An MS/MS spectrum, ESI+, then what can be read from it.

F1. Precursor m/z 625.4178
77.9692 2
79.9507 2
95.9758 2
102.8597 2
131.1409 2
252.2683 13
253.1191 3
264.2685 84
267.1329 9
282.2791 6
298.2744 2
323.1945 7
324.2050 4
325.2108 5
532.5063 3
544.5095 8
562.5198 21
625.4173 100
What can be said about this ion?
No annotation. tR 8.7 min.

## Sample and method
Species: Mus musculus
Instrument: Q Exactive
Material: feces
Time: day 96
Diet phase: returned to normal diet
Extract: methanol-water (4:1)
Health: healthy
Method: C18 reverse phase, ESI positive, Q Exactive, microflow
Treatment: iron-supplemented diet (0.6% Fe)
Data set: 09182020 Mouse diet study microflow
Accession: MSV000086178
